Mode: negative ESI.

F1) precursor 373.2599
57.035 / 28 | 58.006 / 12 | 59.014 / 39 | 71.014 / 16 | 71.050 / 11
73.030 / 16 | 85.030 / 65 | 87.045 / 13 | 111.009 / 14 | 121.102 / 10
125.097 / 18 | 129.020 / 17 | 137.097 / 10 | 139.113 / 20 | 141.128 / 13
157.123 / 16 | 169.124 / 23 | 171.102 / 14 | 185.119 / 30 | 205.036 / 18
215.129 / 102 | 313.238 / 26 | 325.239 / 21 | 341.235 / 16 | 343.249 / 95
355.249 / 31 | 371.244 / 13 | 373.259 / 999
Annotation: Composition C20H37O6-; not identified further. Estimated probability 1.00. Energy setting: 27.5.
Peak formulas, by exact mass: 57.035 C3H5O- | 59.014 C2H3O2- | 71.014 C3H3O2- | 71.050 C4H7O- | 73.030 C3H5O2- | 85.030 C4H5O2- | 87.045 C4H7O2- | 111.009 C5H3O3- | 121.102 C9H13- | 125.097 C8H13O- | 129.020 C5H5O4- | 137.097 C9H13O- | 139.113 C9H15O- | 141.128 C9H17O- | 157.123 C9H17O2- | 169.124 C10H17O2- | 171.102 C9H15O3- | 185.119 C10H17O3- loss of C10H20O3 | 215.129 C11H19O4- loss of C9H18O2 | 313.238 C18H33O4- loss of C2H4O2 | 325.239 C19H33O4- loss of CH4O2 | 343.249 C19H35O5- loss of CH2O | 355.249 C20H35O5- loss of H2O | 373.259 C20H37O6- (precursor)

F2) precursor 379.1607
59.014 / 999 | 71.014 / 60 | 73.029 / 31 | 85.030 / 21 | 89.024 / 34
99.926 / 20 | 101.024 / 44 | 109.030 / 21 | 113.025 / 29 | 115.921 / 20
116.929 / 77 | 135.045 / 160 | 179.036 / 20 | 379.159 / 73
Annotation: Best ion formula, uncertain: C16H27O10-. Estimated probability 0.83. Energy setting: 27.5.
Peak formulas, by exact mass: 59.014 C2H3O2- | 71.014 C3H3O2- | 101.024 C4H5O3- | 135.045 C8H7O2- | 379.159 C16H27O10- (precursor)

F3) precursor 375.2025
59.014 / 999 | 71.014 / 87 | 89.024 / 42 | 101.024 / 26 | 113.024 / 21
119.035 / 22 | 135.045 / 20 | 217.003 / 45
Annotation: Composition C18H31O8-; not identified further. Estimated probability 1.00. Energy setting: 27.5.
Peak formulas, by exact mass: 59.014 C2H3O2- | 71.014 C3H3O2- | 89.024 C3H5O3-

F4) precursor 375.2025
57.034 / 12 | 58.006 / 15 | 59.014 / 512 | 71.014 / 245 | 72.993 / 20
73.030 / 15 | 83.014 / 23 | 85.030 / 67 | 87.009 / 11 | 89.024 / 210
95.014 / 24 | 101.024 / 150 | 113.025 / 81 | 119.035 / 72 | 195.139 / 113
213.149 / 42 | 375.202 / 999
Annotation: Ion C18H31O8-, likely [M-H]- of C18H32O8; structure open. Estimated probability 0.99. Energy setting: 27.5.
Peak formulas, by exact mass: 59.014 C2H3O2- | 71.014 C3H3O2- | 83.014 C4H3O2- | 85.030 C4H5O2- | 89.024 C3H5O3- | 95.014 C5H3O2- | 101.024 C4H5O3- | 113.025 C5H5O3- | 119.035 C4H7O4- | 195.139 C12H19O2- loss of C6H12O6 | 213.149 C12H21O3- loss of C6H10O5 | 375.202 C18H31O8- (precursor)
Structure candidates for C18H32O8 [M-H]-, most likely first: 25% O=C(O)CCCCCCCC=CCCOC1OC(CO)C(O)C(O)C1O | 75% none of these

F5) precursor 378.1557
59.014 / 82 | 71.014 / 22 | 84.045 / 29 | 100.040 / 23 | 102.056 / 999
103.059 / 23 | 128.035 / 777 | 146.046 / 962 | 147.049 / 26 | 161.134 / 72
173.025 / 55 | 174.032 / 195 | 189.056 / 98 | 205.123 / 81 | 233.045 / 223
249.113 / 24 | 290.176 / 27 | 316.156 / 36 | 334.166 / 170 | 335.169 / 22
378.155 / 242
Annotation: Ion C19H24NO7-, likely [M-H]- of C19H25NO7; structure open. Likely class: Carboxylic acids and derivatives. Estimated probability 0.99. Energy setting: 27.5.
Peak formulas, by exact mass: 59.014 C2H3O2- | 102.056 C4H8NO2- | 128.035 C5H6NO3- | 146.046 C5H8NO4- | 161.134 C12H17- | 174.032 C10H6O3-• | 189.056 C11H9O3- loss of C8H15NO4 | 205.123 C13H17O2- loss of C6H7NO5 | 233.045 C12H9O5- loss of C7H15NO2 | 334.166 C18H24NO5- loss of CO2 | 378.155 C19H24NO7- (precursor)

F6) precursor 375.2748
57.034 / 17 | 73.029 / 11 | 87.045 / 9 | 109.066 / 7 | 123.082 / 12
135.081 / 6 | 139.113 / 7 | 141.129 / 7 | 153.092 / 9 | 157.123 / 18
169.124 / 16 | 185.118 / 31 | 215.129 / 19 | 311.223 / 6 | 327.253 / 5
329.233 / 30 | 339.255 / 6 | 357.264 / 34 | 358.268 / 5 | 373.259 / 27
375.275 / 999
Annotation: Ion C20H39O6-, likely [M-H]- of C20H40O6; structure open. Estimated probability 0.99. Energy setting: 27.5.
Peak formulas, by exact mass: 57.034 C3H5O- | 73.029 C3H5O2- | 87.045 C4H7O2- | 109.066 C7H9O- | 123.082 C8H11O- | 135.081 C9H11O- | 139.113 C9H15O- | 141.129 C9H17O- | 153.092 C9H13O2- | 157.123 C9H17O2- | 169.124 C10H17O2- | 185.118 C10H17O3- loss of C10H22O3 | 215.129 C11H19O4- loss of C9H20O2 | 311.223 C18H31O4- loss of C2H8O2 | 339.255 C20H35O4- loss of 2 H2O | 357.264 C20H37O5- loss of H2O | 375.275 C20H39O6- (precursor)

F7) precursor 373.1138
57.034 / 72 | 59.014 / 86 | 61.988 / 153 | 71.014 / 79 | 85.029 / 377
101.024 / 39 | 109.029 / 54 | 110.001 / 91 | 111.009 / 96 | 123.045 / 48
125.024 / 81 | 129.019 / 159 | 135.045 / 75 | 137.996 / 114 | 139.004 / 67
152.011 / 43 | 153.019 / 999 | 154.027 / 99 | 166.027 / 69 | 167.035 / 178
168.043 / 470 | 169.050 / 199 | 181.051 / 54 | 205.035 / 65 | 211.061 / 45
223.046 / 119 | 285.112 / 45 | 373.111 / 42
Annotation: Composition C16H21O10-; not identified further. Likely class: Organooxygen compounds. Estimated probability 1.00. Energy setting: 27.5.
Peak formulas, by exact mass: 57.034 C3H5O- | 59.014 C2H3O2- | 71.014 C3H3O2- | 85.029 C4H5O2- | 109.029 C6H5O2- | 111.009 C5H3O3- | 123.045 C7H7O2- | 125.024 C6H5O3- | 129.019 C5H5O4- | 135.045 C8H7O2- | 153.019 C7H5O4- | 167.035 C8H7O4- | 168.043 C8H8O4-• | 169.050 C8H9O4- | 181.051 C9H9O4- loss of C7H12O6 | 205.035 C7H9O7- loss of C9H12O3 | 223.046 C7H11O8- loss of C9H10O2 | 373.111 C16H21O10- (precursor)

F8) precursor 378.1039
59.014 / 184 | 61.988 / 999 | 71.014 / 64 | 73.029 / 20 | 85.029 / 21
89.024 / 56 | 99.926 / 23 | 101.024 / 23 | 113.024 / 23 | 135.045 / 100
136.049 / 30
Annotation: Level 4: C14H20NO11-. Energy setting: 27.5.
Peak formulas, by exact mass: 59.014 C2H3O2- | 71.014 C3H3O2- | 89.024 C3H5O3- | 135.045 C8H7O2-

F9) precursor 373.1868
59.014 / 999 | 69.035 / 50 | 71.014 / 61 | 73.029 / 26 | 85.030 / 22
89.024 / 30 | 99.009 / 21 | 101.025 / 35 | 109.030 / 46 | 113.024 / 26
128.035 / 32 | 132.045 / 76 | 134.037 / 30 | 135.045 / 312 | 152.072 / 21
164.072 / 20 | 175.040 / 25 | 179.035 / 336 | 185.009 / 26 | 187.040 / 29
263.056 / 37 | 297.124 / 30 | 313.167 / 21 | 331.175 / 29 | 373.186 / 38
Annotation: Composition C18H29O8-; not identified further. Estimated probability 0.99. Energy setting: 27.5.
Peak formulas, by exact mass: 59.014 C2H3O2- | 69.035 C4H5O- | 71.014 C3H3O2- | 109.030 C6H5O2- | 135.045 C8H7O2- | 179.035 C9H7O4- loss of C9H22O4 | 373.186 C18H29O8- (precursor)

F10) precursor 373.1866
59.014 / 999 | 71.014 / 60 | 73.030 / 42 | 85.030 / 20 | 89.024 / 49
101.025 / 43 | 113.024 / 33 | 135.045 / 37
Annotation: Ion C18H29O8-, likely [M-H]- of C18H30O8; structure open. Estimated probability 0.96. Energy setting: 27.5.
Peak formulas, by exact mass: 59.014 C2H3O2- | 71.014 C3H3O2- | 73.030 C3H5O2- | 89.024 C3H5O3- | 101.025 C4H5O3-

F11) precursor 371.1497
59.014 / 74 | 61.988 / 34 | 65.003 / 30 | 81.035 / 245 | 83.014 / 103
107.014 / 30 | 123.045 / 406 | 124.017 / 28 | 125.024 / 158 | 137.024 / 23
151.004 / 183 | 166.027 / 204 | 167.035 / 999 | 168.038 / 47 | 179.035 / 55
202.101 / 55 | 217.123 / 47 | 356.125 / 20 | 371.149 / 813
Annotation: Composition C21H23O6-; not identified further. Estimated probability 0.97. Energy setting: 27.5.
Peak formulas, by exact mass: 59.014 C2H3O2- | 81.035 C5H5O- | 83.014 C4H3O2- | 123.045 C7H7O2- | 125.024 C6H5O3- | 166.027 C8H6O4-• | 167.035 C8H7O4- | 179.035 C9H7O4- loss of C12H16O2 | 371.149 C21H23O6- (precursor)

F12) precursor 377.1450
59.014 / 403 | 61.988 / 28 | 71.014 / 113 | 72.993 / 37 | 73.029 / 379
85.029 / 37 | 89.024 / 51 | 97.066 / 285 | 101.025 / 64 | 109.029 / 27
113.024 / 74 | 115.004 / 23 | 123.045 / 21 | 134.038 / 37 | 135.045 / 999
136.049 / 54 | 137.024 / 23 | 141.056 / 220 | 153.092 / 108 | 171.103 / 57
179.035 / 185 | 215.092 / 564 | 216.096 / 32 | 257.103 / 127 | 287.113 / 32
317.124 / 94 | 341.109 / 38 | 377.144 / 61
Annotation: Ion C16H25O10-, likely [M-H]- of C16H26O10; structure open. Estimated probability 0.93. Energy setting: 27.5.
Peak formulas, by exact mass: 59.014 C2H3O2- | 71.014 C3H3O2- | 73.029 C3H5O2- | 89.024 C3H5O3- | 97.066 C6H9O- | 101.025 C4H5O3- | 113.024 C5H5O3- | 135.045 C8H7O2- | 141.056 C7H9O3- | 153.092 C9H13O2- | 171.103 C9H15O3- | 179.035 C9H7O4- loss of C7H18O6 | 215.092 C10H15O5- loss of C6H10O5 | 257.103 C12H17O6- loss of C4H8O4 | 317.124 C14H21O8- loss of C2H4O2 | 377.144 C16H25O10- (precursor)

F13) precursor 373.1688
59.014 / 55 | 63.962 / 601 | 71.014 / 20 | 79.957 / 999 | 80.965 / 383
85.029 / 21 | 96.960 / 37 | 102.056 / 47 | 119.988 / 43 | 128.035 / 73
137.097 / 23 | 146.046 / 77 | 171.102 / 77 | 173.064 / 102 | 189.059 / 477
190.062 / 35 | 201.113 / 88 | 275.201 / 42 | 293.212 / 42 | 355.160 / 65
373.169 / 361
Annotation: Ion C18H29O6S-, likely [M-H]- of C18H30O6S; structure open. Estimated probability 0.99. Energy setting: 27.5.
Peak formulas, by exact mass: 59.014 C2H3O2- | 80.965 HO3S- | 171.102 C9H15O3- | 173.064 C8H13O2S- | 189.059 C8H13O3S- loss of C10H16O3 | 201.113 C10H17O4- loss of C8H12O2S | 275.201 C18H27O2- loss of H2O4S | 293.212 C18H29O3- loss of SO3 | 355.160 C18H27O5S- loss of H2O | 373.169 C18H29O6S- (precursor)

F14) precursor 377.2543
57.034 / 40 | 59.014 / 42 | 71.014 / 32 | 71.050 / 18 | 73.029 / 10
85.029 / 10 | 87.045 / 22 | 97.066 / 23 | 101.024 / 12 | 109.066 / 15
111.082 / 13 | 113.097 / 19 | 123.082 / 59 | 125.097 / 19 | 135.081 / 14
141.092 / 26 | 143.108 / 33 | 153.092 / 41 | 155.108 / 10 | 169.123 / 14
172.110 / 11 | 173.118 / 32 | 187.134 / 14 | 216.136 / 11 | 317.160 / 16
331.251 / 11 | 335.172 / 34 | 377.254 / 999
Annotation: Best ion formula, uncertain: C19H37O7-. Estimated probability 0.82. Energy setting: 27.5.
Peak formulas, by exact mass: 57.034 C3H5O- | 59.014 C2H3O2- | 71.014 C3H3O2- | 71.050 C4H7O- | 73.029 C3H5O2- | 85.029 C4H5O2- | 87.045 C4H7O2- | 97.066 C6H9O- | 101.024 C4H5O3- | 109.066 C7H9O- | 111.082 C7H11O- | 113.097 C7H13O- | 123.082 C8H11O- | 125.097 C8H13O- | 135.081 C9H11O- | 141.092 C8H13O2- | 143.108 C8H15O2- | 153.092 C9H13O2- | 155.108 C9H15O2- | 169.123 C10H17O2- | 173.118 C9H17O3- | 187.134 C10H19O3- loss of C9H18O4 | 377.254 C19H37O7- (precursor)

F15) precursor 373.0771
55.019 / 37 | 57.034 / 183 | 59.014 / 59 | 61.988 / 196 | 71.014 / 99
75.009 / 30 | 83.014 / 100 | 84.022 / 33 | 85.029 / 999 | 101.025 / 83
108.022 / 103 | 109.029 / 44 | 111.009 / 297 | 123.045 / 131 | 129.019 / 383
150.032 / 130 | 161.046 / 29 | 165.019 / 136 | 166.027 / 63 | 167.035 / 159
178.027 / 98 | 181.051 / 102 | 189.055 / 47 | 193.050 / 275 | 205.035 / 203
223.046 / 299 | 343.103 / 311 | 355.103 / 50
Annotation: Composition C15H17O11-; not identified further. Likely class: Organooxygen compounds. Estimated probability 1.00. Energy setting: 27.5.
Peak formulas, by exact mass: 57.034 C3H5O- | 59.014 C2H3O2- | 71.014 C3H3O2- | 83.014 C4H3O2- | 85.029 C4H5O2- | 101.025 C4H5O3- | 108.022 C6H4O2-• | 109.029 C6H5O2- | 111.009 C5H3O3- | 123.045 C7H7O2- | 129.019 C5H5O4- | 150.032 C8H6O3-• | 165.019 C8H5O4- | 167.035 C8H7O4- | 181.051 C9H9O4- loss of C6H8O7 | 189.055 C11H9O3- loss of C4H8O8 | 193.050 C10H9O4- loss of C5H8O7 | 205.035 C7H9O7- loss of C8H8O4 | 223.046 C7H11O8- loss of C8H6O3

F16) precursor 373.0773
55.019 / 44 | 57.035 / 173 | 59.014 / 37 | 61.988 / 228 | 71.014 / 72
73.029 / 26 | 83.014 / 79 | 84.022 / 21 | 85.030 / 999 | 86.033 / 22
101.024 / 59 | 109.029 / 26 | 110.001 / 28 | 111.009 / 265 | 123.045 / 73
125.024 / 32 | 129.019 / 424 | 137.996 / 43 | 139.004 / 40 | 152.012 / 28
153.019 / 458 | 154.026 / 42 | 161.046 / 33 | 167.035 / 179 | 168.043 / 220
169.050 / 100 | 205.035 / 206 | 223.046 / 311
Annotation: Composition C15H17O11-; not identified further. Likely class: Organooxygen compounds. Estimated probability 1.00. Energy setting: 27.5.
Peak formulas, by exact mass: 55.019 C3H3O- | 57.035 C3H5O- | 71.014 C3H3O2- | 83.014 C4H3O2- | 85.030 C4H5O2- | 101.024 C4H5O3- | 111.009 C5H3O3- | 123.045 C7H7O2- | 129.019 C5H5O4- | 153.019 C7H5O4- | 167.035 C8H7O4- | 168.043 C8H8O4-• | 169.050 C8H9O4- | 205.035 C7H9O7- loss of C8H8O4 | 223.046 C7H11O8- loss of C8H6O3

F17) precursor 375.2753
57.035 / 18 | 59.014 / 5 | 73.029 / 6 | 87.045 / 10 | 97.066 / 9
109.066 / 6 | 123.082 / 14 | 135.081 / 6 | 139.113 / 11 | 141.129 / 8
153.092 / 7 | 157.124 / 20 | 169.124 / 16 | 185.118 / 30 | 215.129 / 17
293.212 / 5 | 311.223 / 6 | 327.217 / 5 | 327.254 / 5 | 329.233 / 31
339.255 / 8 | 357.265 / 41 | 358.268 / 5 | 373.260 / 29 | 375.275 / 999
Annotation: Ion C20H39O6-, likely [M-H]- of C20H40O6; structure open. Estimated probability 1.00. Energy setting: 27.5.
Peak formulas, by exact mass: 57.035 C3H5O- | 59.014 C2H3O2- | 73.029 C3H5O2- | 87.045 C4H7O2- | 97.066 C6H9O- | 109.066 C7H9O- | 123.082 C8H11O- | 135.081 C9H11O- | 139.113 C9H15O- | 141.129 C9H17O- | 153.092 C9H13O2- | 157.124 C9H17O2- | 169.124 C10H17O2- | 185.118 C10H17O3- loss of C10H22O3 | 215.129 C11H19O4- loss of C9H20O2 | 293.212 C18H29O3- loss of C2H10O3 | 311.223 C18H31O4- loss of C2H8O2 | 327.254 C19H35O4- loss of CH4O2 | 329.233 C18H33O5- loss of C2H6O | 339.255 C20H35O4- loss of 2 H2O | 357.265 C20H37O5- loss of H2O | 375.275 C20H39O6- (precursor)

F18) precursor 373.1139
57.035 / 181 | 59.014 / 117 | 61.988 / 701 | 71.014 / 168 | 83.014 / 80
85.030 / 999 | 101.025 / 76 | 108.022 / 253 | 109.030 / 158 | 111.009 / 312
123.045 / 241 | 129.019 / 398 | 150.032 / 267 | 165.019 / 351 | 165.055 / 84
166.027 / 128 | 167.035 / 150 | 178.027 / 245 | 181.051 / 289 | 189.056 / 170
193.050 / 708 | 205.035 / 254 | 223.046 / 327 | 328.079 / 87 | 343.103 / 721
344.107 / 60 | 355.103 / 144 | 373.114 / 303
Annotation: Composition C16H21O10-; not identified further. Estimated probability 1.00. Energy setting: 27.5.
Peak formulas, by exact mass: 57.035 C3H5O- | 59.014 C2H3O2- | 71.014 C3H3O2- | 83.014 C4H3O2- | 85.030 C4H5O2- | 101.025 C4H5O3- | 108.022 C6H4O2-• | 109.030 C6H5O2- | 111.009 C5H3O3- | 123.045 C7H7O2- | 129.019 C5H5O4- | 150.032 C8H6O3-• | 165.019 C8H5O4- | 165.055 C9H9O3- | 166.027 C8H6O4-• | 167.035 C8H7O4- | 178.027 C9H6O4-• | 181.051 C9H9O4- loss of C7H12O6 | 189.056 C11H9O3- loss of C5H12O7 | 193.050 C10H9O4- loss of C6H12O6 | 205.035 C7H9O7- loss of C9H12O3 | 223.046 C7H11O8- loss of C9H10O2 | 343.103 C15H19O9- loss of CH2O | 373.114 C16H21O10- (precursor)

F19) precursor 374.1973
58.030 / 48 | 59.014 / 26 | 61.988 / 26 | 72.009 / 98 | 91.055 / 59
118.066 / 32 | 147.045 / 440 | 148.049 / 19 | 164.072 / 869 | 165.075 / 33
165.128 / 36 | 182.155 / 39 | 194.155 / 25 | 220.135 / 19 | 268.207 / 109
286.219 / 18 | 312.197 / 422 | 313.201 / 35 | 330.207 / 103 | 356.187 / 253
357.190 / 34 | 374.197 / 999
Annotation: Ion C21H28NO5-, likely [M-H]- of C21H29NO5; structure open. Likely class: Carboxylic acids and derivatives. Estimated probability 0.99. Energy setting: 27.5.
Peak formulas, by exact mass: 58.030 C2H4NO- | 72.009 C2H2NO2- | 91.055 C7H7- | 147.045 C9H7O2- | 164.072 C9H10NO2- | 165.128 C11H17O- | 182.155 C11H20NO- loss of C10H8O4 | 268.207 C19H26N- loss of C2H2O5 | 312.197 C20H26NO2- loss of CH2O3 | 330.207 C20H28NO3- loss of CO2 | 356.187 C21H26NO4- loss of H2O | 374.197 C21H28NO5- (precursor)

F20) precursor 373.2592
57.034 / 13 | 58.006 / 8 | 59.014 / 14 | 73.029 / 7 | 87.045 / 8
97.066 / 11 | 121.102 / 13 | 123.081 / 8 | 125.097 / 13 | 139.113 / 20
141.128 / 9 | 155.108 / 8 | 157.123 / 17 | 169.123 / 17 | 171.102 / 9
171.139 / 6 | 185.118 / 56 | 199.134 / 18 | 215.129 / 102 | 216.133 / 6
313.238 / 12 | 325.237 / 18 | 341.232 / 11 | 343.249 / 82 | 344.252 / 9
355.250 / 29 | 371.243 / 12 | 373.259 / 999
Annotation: Composition C20H37O6-; not identified further. Estimated probability 1.00. Energy setting: 27.5.
Peak formulas, by exact mass: 57.034 C3H5O- | 59.014 C2H3O2- | 73.029 C3H5O2- | 87.045 C4H7O2- | 97.066 C6H9O- | 121.102 C9H13- | 123.081 C8H11O- | 125.097 C8H13O- | 139.113 C9H15O- | 141.128 C9H17O- | 155.108 C9H15O2- | 157.123 C9H17O2- | 169.123 C10H17O2- | 171.102 C9H15O3- | 171.139 C10H19O2- | 185.118 C10H17O3- loss of C10H20O3 | 199.134 C11H19O3- loss of C9H18O3 | 215.129 C11H19O4- loss of C9H18O2 | 313.238 C18H33O4- loss of C2H4O2 | 343.249 C19H35O5- loss of CH2O | 355.250 C20H35O5- loss of H2O | 373.259 C20H37O6- (precursor)

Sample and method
Species named by the depositors: Ficus carica
Acquired on: Q Exactive
Title: Reference metabolome of Ficus carica, several tissues, redundant spectra removed
